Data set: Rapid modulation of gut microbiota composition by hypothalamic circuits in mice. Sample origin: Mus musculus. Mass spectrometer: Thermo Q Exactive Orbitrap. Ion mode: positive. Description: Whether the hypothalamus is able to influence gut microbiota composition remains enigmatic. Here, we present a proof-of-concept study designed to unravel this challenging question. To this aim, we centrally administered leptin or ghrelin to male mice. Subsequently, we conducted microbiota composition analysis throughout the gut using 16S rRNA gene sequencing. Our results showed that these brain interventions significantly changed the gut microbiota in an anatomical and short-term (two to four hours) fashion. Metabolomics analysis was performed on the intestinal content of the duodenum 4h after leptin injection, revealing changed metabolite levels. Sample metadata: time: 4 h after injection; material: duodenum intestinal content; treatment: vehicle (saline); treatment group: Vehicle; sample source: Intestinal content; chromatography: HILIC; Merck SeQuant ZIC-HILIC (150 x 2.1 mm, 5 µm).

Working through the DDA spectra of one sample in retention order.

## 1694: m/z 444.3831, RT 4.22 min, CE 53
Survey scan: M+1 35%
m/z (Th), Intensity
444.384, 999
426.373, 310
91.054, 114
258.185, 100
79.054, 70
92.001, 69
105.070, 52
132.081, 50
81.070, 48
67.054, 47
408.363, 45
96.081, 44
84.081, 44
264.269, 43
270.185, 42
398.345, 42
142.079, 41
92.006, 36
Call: Best ion formula, uncertain: C29H50NO2+. (p = 0.61).
Annotated peaks: 67.054: C5H7+ | 79.054: C6H7+ | 81.070: C6H9+ | 84.081: C5H10N+ | 91.054: C7H7+ | 96.081: C6H10N+ | 105.070: C8H9+ | 132.081: C9H10N+ | 258.185: C17H24NO+ | 264.269: C18H34N+ | 408.363: C29H46N+ (loss of 2 H2O) | 426.373: C29H48NO+ (loss of H2O) | 444.384: precursor

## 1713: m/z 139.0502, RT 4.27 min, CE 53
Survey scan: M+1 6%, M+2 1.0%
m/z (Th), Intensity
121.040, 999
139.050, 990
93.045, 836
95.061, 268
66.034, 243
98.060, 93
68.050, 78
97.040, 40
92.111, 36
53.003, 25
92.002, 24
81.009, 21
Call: Neutral formula C6H6N2O2 ([M+H]+); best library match Urocanic acid, SMILES O=C(O)C=Cc1cnc[nH]1. Regioisomers cannot be ruled out by MS2.
Annotated peaks: 66.034: C4H4N+ (loss of C2H3NO2) | 68.050: C4H6N+ (loss of C2HNO2) | 93.045: C5H5N2+ (loss of CH2O2) | 95.061: C5H7N2+ (loss of CO2) | 97.040: C4H5N2O+ (loss of C2H2O) | 121.040: C6H5N2O+ (loss of H2O) | 139.050: precursor

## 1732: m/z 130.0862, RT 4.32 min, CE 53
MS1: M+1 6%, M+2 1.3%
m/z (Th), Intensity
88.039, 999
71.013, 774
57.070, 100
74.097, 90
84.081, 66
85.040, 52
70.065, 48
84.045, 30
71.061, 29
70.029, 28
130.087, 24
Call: Ion C6H12NO2+, likely [M+H]+ of C6H11NO2; structure open. (p = 0.95).
Annotated peaks: 57.070: C4H9+ (loss of C2H3NO2) | 70.065: C4H8N+ (loss of C2H4O2) | 71.013: C3H3O2+ (loss of C3H9N) | 74.097: C4H12N+ (loss of C2O2) | 84.081: C5H10N+ (loss of CH2O2) | 88.039: C3H6NO2+ (loss of C3H6) | 130.087: precursor
Possible structures for C6H11NO2 [M+H]+ (probability): CC(C)NC(=O)C=CO (in silico) (0.09) | 3-propoxyprop-2-enamide, CCCOC=CC(N)=O (0.03) | 3-hydroxy-N-propylprop-2-enamide, CCCNC(=O)C=CO (0.03) | something else (0.85)

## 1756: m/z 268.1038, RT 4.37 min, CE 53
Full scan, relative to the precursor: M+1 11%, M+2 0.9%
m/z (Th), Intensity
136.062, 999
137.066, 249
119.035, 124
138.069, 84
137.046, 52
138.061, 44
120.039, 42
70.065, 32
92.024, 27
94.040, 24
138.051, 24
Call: C10H13N5O4, [M+H]+: Adenosine or an isomer (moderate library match). Nc1ncnc2c1ncn2C1OC(CO)C(O)C1O.
Annotated peaks: 94.040: C4H4N3+ | 119.035: C5H3N4+ | 136.062: C5H6N5+

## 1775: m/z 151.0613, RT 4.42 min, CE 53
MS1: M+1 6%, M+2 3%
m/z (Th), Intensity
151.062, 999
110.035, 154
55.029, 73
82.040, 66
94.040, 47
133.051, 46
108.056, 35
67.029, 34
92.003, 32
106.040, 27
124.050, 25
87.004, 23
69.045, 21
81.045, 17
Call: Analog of Hypoxanthine (O=c1[nH]cnc2[nH]cnc12); mass difference +14.0157, +CH2. Ion C6H7N4O+, neutral C6H6N4O. The scaffold is a hypothesis.
Annotated peaks: 55.029: C2H3N2+ (loss of C4H4N2O) | 67.029: C3H3N2+ (loss of C3H4N2O) | 69.045: C3H5N2+ (loss of C3H2N2O) | 81.045: C4H5N2+ (loss of C2H2N2O) | 82.040: C3H4N3+ (loss of C3H3NO) | 94.040: C4H4N3+ (loss of C2H3NO) | 106.040: C5H4N3+ (loss of CH3NO) | 108.056: C5H6N3+ (loss of HNCO) | 110.035: C4H4N3O+ (loss of C2H3N) | 124.050: C5H6N3O+ (loss of HCN) | 133.051: C6H5N4+ (loss of H2O) | 151.062: precursor
